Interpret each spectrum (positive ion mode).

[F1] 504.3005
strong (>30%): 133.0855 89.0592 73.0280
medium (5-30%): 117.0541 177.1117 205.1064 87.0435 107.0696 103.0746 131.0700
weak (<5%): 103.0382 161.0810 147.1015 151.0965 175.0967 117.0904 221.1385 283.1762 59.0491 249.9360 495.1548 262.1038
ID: C21H46NO12+; most likely C21H42O12 as [M+NH4]+. No structure assigned. Class: Carboxylic acids and derivatives. Confidence 0.92. Retention 256 s.
Assigned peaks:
  205.1064 C9H17O5+
  177.1117 C8H17O4+
  161.0810 C7H13O4+
  133.0855 C6H13O3+
  131.0700 C6H11O3+
  117.0541 C5H9O3+
  107.0696 C4H11O3+
  103.0746 C5H11O2+
  103.0382 C4H7O3+
  89.0592 C4H9O2+
  87.0435 C4H7O2+
  73.0280 C3H5O2+

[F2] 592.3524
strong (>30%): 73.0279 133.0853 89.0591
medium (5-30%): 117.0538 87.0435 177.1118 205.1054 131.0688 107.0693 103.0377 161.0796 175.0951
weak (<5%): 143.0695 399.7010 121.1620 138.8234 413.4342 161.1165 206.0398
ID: C25H54NO14+; most likely C25H50O14 as [M+NH4]+. No structure assigned. Class: Carboxylic acids and derivatives. Confidence 0.98. Retention 275 s.
Assigned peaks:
  205.1054 C9H17O5+
  177.1118 C8H17O4+
  175.0951 C8H15O4+
  161.0796 C7H13O4+
  133.0853 C6H13O3+
  131.0688 C6H11O3+
  117.0538 C5H9O3+
  107.0693 C4H11O3+
  103.0377 C4H7O3+
  89.0591 C4H9O2+
  87.0435 C4H7O2+
  73.0279 C3H5O2+
Structure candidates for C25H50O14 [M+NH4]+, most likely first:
  O=COCCOCCOCCOCCOCCOCCOCCOCCOCCOCCOCCOCCO (in silico) 0.19
  COC(=O)COCCOCCOCCOCCOCCOCCOCCOCCOCCOCCOCCO 0.05
  O=C(O)CCOCCOCCOCCOCCOCCOCCOCCOCCOCCOCCOCCO 0.04
  something else 0.72

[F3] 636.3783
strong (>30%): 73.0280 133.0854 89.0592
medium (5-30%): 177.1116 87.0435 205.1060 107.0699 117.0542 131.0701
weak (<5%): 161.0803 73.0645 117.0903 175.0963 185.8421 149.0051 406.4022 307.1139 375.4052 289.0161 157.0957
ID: C27H58NO15+; most likely C27H54O15 as [M+NH4]+. No structure assigned. Class: Carboxylic acids and derivatives. Confidence 0.98. Retention 282 s.
Assigned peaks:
  205.1060 C9H17O5+
  177.1116 C8H17O4+
  133.0854 C6H13O3+
  131.0701 C6H11O3+
  117.0542 C5H9O3+
  107.0699 C4H11O3+
  89.0592 C4H9O2+
  87.0435 C4H7O2+
  73.0280 C3H5O2+
Structure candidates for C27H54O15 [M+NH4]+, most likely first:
  O=C(O)CCOCCOCCOCCOCCOCCOCCOCCOCCOCCOCCOCCOCCO 0.16
  O=COCCOCCOCCOCCOCCOCCOCCOCCOCCOCCOCCOCCOCCO (in silico) 0.11
  COC(=O)COCCOCCOCCOCCOCCOCCOCCOCCOCCOCCOCCOCCO 0.07
  something else 0.66

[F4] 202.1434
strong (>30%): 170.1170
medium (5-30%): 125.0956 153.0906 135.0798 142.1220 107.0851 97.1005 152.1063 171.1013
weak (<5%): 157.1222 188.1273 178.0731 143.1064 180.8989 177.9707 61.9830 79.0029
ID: C10H20NO3+; most likely C10H19NO3 as [M+H]+. No structure assigned. Class: Fatty Acyls. Confidence 0.97. Retention 292 s.
Assigned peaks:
  171.1013 C9H15O3+ (loss of CH5N)
  170.1170 C9H16NO2+ (loss of CH4O)
  153.0906 C9H13O2+ (loss of CH7NO)
  152.1063 C9H14NO+ (loss of CH6O2)
  142.1220 C8H16NO+ (loss of C2H4O2)
  135.0798 C9H11O+ (loss of CH9NO2)
  125.0956 C8H13O+ (loss of C2H7NO2)
  107.0851 C8H11+ (loss of C2H9NO3)
  97.1005 C7H13+
Structure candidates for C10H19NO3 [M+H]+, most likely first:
  methyl 9-amino-9-oxononanoate, COC(=O)CCCCCCCC(N)=O 0.42
  10-amino-10-oxodecanoic acid, NC(=O)CCCCCCCCC(=O)O 0.03
  8-amino-3,6-dimethyl-8-oxooctanoic acid, CC(CCC(C)CC(=O)O)CC(N)=O 0.03
  something else 0.52

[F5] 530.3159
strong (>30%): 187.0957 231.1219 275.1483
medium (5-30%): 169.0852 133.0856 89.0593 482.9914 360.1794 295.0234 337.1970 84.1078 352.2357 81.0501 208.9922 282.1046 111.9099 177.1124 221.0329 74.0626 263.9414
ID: C23H48NO12+; most likely C23H44O12 as [M+NH4]+. No structure assigned. Confidence 0.92. Retention 299 s.
Assigned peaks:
  275.1483 C13H23O6+
  231.1219 C11H19O5+
  208.9922 C5H5O9+
  187.0957 C9H15O4+
  177.1124 C8H17O4+
  169.0852 C9H13O3+
  133.0856 C6H13O3+
  89.0593 C4H9O2+
Structure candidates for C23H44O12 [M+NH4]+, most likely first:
  O=C(O)CCCCCC(=O)OCCOCCOCCOCCOCCOCCOCCOCCO (in silico) 0.16
  something else 0.84

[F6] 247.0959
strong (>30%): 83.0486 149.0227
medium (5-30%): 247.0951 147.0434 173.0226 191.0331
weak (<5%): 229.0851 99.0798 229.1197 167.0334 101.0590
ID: C14H15O4+; most likely C14H14O4 as [M+H]+. No structure assigned. Confidence 0.98. Retention 309 s.
Assigned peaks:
  247.0951 precursor
  229.0851 C14H13O3+ (loss of H2O)
  191.0331 C10H7O4+ (loss of C4H8)
  149.0227 C8H5O3+ (loss of C6H10O)
  147.0434 C9H7O2+
  83.0486 C5H7O+

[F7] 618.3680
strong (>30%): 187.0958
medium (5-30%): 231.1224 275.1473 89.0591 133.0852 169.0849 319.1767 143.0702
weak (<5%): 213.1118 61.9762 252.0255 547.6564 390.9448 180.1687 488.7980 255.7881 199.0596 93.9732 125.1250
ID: C27H56NO14+; most likely C27H52O14 as [M+NH4]+. No structure assigned. Confidence 0.94. Retention 312 s.
Assigned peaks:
  275.1473 C13H23O6+
  231.1224 C11H19O5+
  187.0958 C9H15O4+
  169.0849 C9H13O3+
  143.0702 C7H11O3+
  133.0852 C6H13O3+
  89.0591 C4H9O2+
Structure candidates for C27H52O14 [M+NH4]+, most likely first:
  O=C(O)CCCCCC(=O)OCCOCCOCCOCCOCCOCCOCCOCCOCCOCCO (in silico) 0.16
  something else 0.84

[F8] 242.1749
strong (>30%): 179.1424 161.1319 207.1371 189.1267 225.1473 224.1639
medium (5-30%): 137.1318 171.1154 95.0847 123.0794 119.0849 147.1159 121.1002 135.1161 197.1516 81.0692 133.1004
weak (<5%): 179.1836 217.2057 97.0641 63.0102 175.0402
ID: Composition C13H24NO3+; not identified further. Confidence 0.99. Retention 335 s.
Assigned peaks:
  225.1473 C13H21O3+ (loss of NH3)
  224.1639 C13H22NO2+ (loss of H2O)
  207.1371 C13H19O2+ (loss of H2O + NH3)
  189.1267 C13H17O+ (loss of 2 H2O + NH3)
  179.1424 C12H19O+ (loss of CH5NO2)
  171.1154 C13H15+ (loss of H9NO3)
  161.1319 C12H17+ (loss of CH7NO3)
  147.1159 C11H15+ (loss of C2H9NO3)
  137.1318 C10H17+
  135.1161 C10H15+
  133.1004 C10H13+
  123.0794 C8H11O+
  121.1002 C9H13+
  119.0849 C9H11+
  97.0641 C6H9O+
  95.0847 C7H11+
  81.0692 C6H9+

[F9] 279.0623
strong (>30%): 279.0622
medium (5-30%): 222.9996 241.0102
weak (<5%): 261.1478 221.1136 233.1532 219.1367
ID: Unknown. Retention 339 s.

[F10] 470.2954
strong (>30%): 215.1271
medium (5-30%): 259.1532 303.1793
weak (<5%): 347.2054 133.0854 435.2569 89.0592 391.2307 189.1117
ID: C21H44NO10+; most likely C21H40O10 as [M+NH4]+. No structure assigned. Confidence 0.98. Retention 343 s.
Assigned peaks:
  215.1271 C11H19O4+
Structure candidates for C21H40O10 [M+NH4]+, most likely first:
  O=C(O)CCCCCCCC(=O)OCCOCCOCCOCCOCCOCCO (in silico) 0.21
  something else 0.79

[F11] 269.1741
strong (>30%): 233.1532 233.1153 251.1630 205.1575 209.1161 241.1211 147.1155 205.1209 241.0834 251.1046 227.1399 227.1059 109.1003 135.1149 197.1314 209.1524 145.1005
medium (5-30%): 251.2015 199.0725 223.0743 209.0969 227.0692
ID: Composition C15H25O4+; not identified further. Confidence 0.98. Retention 353 s.
Assigned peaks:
  251.1630 C15H23O3+ (loss of H2O)
  233.1532 C15H21O2+ (loss of 2 H2O)
  209.1524 C13H21O2+ (loss of C2H4O2)
  209.1161 C12H17O3+ (loss of C3H8O)
  205.1575 C14H21O+ (loss of CH2O2 + H2O)
  205.1209 C13H17O2+ (loss of C2H8O2)
  197.1314 C15H17+ (loss of H8O4)
  147.1155 C11H15+
  145.1005 C11H13+
  109.1003 C8H13+

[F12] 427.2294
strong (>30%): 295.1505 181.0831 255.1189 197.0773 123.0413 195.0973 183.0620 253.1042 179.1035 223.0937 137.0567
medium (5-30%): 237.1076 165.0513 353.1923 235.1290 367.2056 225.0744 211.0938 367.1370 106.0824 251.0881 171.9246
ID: C20H36NaO8+; most likely C20H36O8 as [M+Na]+. No structure assigned. Confidence 0.93. Retention 354 s.
Assigned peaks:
  353.1923 C17H30NaO6+ (loss of C3H6O2)
  295.1505 C14H24NaO5+
  255.1189 C11H20NaO5+
  253.1042 C11H18NaO5+
  251.0881 C11H16NaO5+
  235.1290 C12H20NaO3+
  225.0744 C11H13O5+
  223.0937 C10H16NaO4+
  211.0938 C9H16NaO4+
  197.0773 C8H14NaO4+
  183.0620 C7H12NaO4+
  181.0831 C8H14NaO3+
  179.1035 C9H16NaO2+
  165.0513 C7H10NaO3+
  137.0567 C6H10NaO2+
  123.0413 C5H8NaO2+

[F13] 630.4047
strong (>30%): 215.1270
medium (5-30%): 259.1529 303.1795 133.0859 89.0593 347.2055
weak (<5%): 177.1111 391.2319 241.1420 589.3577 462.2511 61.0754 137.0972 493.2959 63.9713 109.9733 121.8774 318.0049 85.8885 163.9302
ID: C29H60NO13+; most likely C29H56O13 as [M+NH4]+. No structure assigned. Confidence 0.96. Retention 361 s.
Assigned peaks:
  303.1795 C15H27O6+
  259.1529 C13H23O5+
  215.1270 C11H19O4+
  177.1111 C8H17O4+
  133.0859 C6H13O3+
  89.0593 C4H9O2+

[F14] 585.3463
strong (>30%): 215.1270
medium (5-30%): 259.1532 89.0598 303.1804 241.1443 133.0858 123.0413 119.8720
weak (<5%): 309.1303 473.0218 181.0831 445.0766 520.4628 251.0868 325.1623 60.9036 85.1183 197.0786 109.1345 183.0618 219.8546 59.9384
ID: Composition C27H53O13+; not identified further. This ion alone may not settle the call. Confidence 0.95. Retention 361 s.
Assigned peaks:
  259.1532 C13H23O5+
  215.1270 C11H19O4+
  133.0858 C6H13O3+
  89.0598 C4H9O2+

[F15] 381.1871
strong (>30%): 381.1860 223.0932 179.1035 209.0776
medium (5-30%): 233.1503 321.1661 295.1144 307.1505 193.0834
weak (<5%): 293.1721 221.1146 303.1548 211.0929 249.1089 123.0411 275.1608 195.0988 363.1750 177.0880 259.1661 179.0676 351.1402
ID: C18H30NaO7+; most likely C18H30O7 as [M+Na]+. No structure assigned. Confidence 0.97. Retention 378 s.
Assigned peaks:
  381.1860 precursor
  321.1661 C16H26NaO5+ (loss of C2H4O2)
  307.1505 C15H24NaO5+ (loss of C3H6O2)
  303.1548 C16H24NaO4+ (loss of C2H6O3)
  295.1144 C13H20NaO6+ (loss of C5H10O)
  275.1608 C15H24NaO3+
  259.1661 C15H24NaO2+
  249.1089 C12H18NaO4+
  233.1503 C13H22NaO2+
  223.0932 C10H16NaO4+
  221.1146 C11H18NaO3+
  211.0929 C9H16NaO4+
  209.0776 C9H14NaO4+
  195.0988 C9H16NaO3+
  193.0834 C9H14NaO3+
  179.1035 C9H16NaO2+
  179.0676 C8H12NaO3+
  177.0880 C9H14NaO2+
  123.0411 C5H8NaO2+

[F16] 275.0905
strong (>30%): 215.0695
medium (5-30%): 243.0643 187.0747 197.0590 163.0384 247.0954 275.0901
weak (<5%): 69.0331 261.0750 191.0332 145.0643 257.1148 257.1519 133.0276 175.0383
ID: Composition C15H15O5+; not identified further. Confidence 1.00. Retention 393 s.
Assigned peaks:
  275.0901 precursor
  261.0750 C14H13O5+ (loss of CH2)
  247.0954 C14H15O4+ (loss of CO)
  243.0643 C14H11O4+ (loss of CH4O)
  215.0695 C13H11O3+ (loss of C2H4O2)
  197.0590 C13H9O2+ (loss of C2H6O3)
  187.0747 C12H11O2+ (loss of C3H4O3)
  163.0384 C9H7O3+
  69.0331 C4H5O+

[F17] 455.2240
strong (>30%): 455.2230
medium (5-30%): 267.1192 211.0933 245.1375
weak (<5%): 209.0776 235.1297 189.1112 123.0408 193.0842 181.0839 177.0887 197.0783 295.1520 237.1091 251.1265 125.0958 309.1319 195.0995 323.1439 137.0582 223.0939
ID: C21H36NaO9+; most likely C21H36O9 as [M+Na]+. No structure assigned. Confidence 0.97. Retention 408 s.
Assigned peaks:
  455.2230 precursor
  267.1192 C12H20NaO5+
  245.1375 C12H21O5+
  235.1297 C12H20NaO3+
  211.0933 C9H16NaO4+
  209.0776 C9H14NaO4+
  189.1112 C9H17O4+
  123.0408 C5H8NaO2+

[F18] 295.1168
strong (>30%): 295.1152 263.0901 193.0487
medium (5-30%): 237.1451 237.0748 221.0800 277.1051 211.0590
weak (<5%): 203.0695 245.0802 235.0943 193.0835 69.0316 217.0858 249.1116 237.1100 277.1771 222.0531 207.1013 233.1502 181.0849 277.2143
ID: Composition C15H19O6+; not identified further. Confidence 1.00. Retention 409 s.
Assigned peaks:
  295.1152 precursor
  277.1051 C15H17O5+ (loss of H2O)
  263.0901 C14H15O5+ (loss of CH4O)
  249.1116 C14H17O4+ (loss of CH2O2)
  245.0802 C14H13O4+ (loss of CH6O2)
  237.0748 C12H13O5+ (loss of C3H6O)
  221.0800 C12H13O4+ (loss of C3H6O2)
  217.0858 C13H13O3+ (loss of C2H6O3)
  211.0590 C10H11O5+ (loss of C5H8O)
  203.0695 C12H11O3+ (loss of C3H8O3)
  193.0487 C10H9O4+

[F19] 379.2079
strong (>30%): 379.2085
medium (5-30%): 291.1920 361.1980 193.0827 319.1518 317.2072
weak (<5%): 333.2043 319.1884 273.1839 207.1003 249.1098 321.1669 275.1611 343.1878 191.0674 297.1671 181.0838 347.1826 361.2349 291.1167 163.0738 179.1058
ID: C19H32NaO6+; most likely C19H32O6 as [M+Na]+. No structure assigned. Confidence 0.92. Retention 421 s.
Assigned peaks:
  379.2085 precursor
  361.1980 C19H30NaO5+ (loss of H2O)
  321.1669 C16H26NaO5+ (loss of C3H6O)
  319.1884 C19H27O4+ (loss of H5NaO2)
  317.2072 C18H30NaO3+ (loss of CH2O3)
  291.1920 C16H28NaO3+ (loss of C3H4O3)
  275.1611 C15H24NaO3+
  273.1839 C18H25O2+
  207.1003 C12H15O3+
  193.0827 C9H14NaO3+
  191.0674 C9H12NaO3+
  179.1058 C11H15O2+
  163.0738 C10H11O2+
Structure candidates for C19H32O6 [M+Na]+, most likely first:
  CC1CCCC2(C)OC2CCOC(=O)CC(O)C(C)C(=O)C(C)C1O 0.14
  CC1CCCC2OC2CCOC(=O)CC(O)C(C)(C)C(=O)C(C)C1O 0.09
  Octalactin A, CC(C)C(O)CC1OC1(C)C(=O)C(C)C1CCC(C)C(O)CC(=O)O1 0.08
  CCC1OC(=O)CC(O)C(C)C(O)C(C)CC(C)C(=O)C=CC1(C)O (in silico) 0.03
  something else 0.66

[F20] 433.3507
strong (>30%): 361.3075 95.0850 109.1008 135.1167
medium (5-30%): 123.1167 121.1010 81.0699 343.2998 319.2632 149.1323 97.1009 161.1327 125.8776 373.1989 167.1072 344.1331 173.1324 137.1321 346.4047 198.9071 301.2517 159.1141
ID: C24H49O6+; most likely C24H48O6 as [M+H]+. No structure assigned. Confidence 0.92. Retention 433 s.
Assigned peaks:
  361.3075 C24H41O2+ (loss of H8O4)
  301.2517 C21H33O+
  173.1324 C13H17+
  161.1327 C12H17+
  149.1323 C11H17+
  137.1321 C10H17+
  135.1167 C10H15+
  123.1167 C9H15+
  121.1010 C9H13+
  109.1008 C8H13+
  97.1009 C7H13+
  95.0850 C7H11+
  81.0699 C6H9+
Structure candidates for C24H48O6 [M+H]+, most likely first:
  Tetrasclerol F, CCCCCCCCCC(O)C(O)CCC(O)C(O)CCCCCCCCC(=O)O 0.06
  CC(O)CC(O)CC(O)CCCCCCCCCCCCCCCC(O)CC(=O)O (in silico) 0.05
  something else 0.89

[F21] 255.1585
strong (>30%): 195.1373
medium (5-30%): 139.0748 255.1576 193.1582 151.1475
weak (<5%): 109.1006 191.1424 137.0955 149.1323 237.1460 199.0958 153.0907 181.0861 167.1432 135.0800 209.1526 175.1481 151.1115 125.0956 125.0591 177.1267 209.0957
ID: Composition C14H23O4+; not identified further. Confidence 0.99. Retention 440 s.
Assigned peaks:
  255.1576 precursor
  195.1373 C12H19O2+ (loss of C2H4O2)
  193.1582 C13H21O+ (loss of CH2O3)
  191.1424 C13H19O+ (loss of CH2O2 + H2O)
  151.1475 C11H19+
  139.0748 C8H11O2+
  137.0955 C9H13O+
  109.1006 C8H13+

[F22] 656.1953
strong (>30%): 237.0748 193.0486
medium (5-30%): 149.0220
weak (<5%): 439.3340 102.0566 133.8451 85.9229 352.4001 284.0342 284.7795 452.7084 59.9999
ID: C32H34NO14+; most likely C32H30O14 as [M+NH4]+. No structure assigned. Confidence 0.97. Retention 452 s.
Assigned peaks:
  237.0748 C12H13O5+
  193.0486 C10H9O4+
  149.0220 C8H5O3+
Structure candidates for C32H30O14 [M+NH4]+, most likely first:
  O=C(OCCO)c1ccc(C(=O)OCCOC(=O)c2ccc(C(=O)OCCOC(=O)c3ccc(C(=O)OCCO)cc3)cc2)cc1 0.24
  O=C(OCCO)c1ccccc1C(=O)OCCOC(=O)c1ccccc1C(=O)OCCOC(=O)c1ccccc1C(=O)OCCO (in silico) 0.05
  O=C(OCCO)c1cccc(C(=O)OCCOC(=O)c2ccc(C(=O)OCCOC(=O)c3cccc(C(=O)OCCO)c3)cc2)c1 0.05
  something else 0.66

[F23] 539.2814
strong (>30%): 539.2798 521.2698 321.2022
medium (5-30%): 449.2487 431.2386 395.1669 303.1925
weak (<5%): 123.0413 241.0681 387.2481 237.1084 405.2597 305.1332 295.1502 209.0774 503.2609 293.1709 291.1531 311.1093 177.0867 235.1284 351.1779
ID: C26H44NaO10+; most likely C26H44O10 as [M+Na]+. No structure assigned. Confidence 0.98. Retention 481 s.
Assigned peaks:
  539.2798 precursor
  521.2698 C26H42NaO9+ (loss of H2O)
  449.2487 C23H38NaO7+ (loss of C3H6O3)
  431.2386 C23H36NaO6+
  395.1669 C18H28NaO8+
  387.2481 C22H36NaO4+
  321.2022 C17H30NaO4+
  303.1925 C17H28NaO3+
  241.0681 C9H14NaO6+
  123.0413 C5H8NaO2+

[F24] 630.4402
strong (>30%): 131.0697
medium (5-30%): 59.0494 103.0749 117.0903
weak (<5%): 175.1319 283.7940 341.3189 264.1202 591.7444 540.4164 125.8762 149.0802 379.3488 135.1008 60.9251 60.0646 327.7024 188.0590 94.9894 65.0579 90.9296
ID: C30H64NO12+; most likely C30H60O12 as [M+NH4]+. No structure assigned. Confidence 0.93. Retention 502 s.
Assigned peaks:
  131.0697 C6H11O3+
  117.0903 C6H13O2+
  103.0749 C5H11O2+
  59.0494 C3H7O+
Structure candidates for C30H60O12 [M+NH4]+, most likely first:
  CC(O)COC(C)COC(C)COC(C)COC(C)COC(C)COC(C)COC(C)COC(C)COC(C)C(=O)O (in silico) 0.11
  CC(O)COC(C)COC(C)COC(C)COC(C)COC(C)COC(C)COC(C)COC(C)COCCC(=O)O 0.04
  something else 0.85

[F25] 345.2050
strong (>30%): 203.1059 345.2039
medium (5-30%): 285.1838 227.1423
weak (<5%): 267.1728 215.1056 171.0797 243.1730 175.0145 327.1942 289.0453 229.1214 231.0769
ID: C21H29O4+; most likely C21H28O4 as [M+H]+. No structure assigned. Class: Prenol lipids. Confidence 0.99. Retention 505 s.
Assigned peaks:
  345.2039 precursor
  285.1838 C19H25O2+ (loss of C2H4O2)
  227.1423 C16H19O+
  203.1059 C13H15O2+
Structure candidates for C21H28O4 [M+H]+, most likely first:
  Methyl 15-hydroxy-7-oxodehydroabietate, COC(=O)C1(C)CCCC2(C)c3ccc(C(C)(C)O)cc3C(=O)CC12 0.38
  COC(=O)C1(C)CCCC2(C)c3cc(OC)c(C(C)=O)cc3CCC12 0.27
  COC(=O)C1(C)CCCC2(C)c3cc(O)c(C(C)C)cc3C(=O)CC12 0.05
  something else 0.30

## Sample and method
Source given for the study: environmental samples
Instrument: LTQ Orbitrap Elite
Sample metadata: latitude and longitude as deposited: 32.87 N, 117.25 W; method: LC-MS/MS positive mode, LTQ Orbitrap Elite; setting: coastal air; material: aerosol
Title: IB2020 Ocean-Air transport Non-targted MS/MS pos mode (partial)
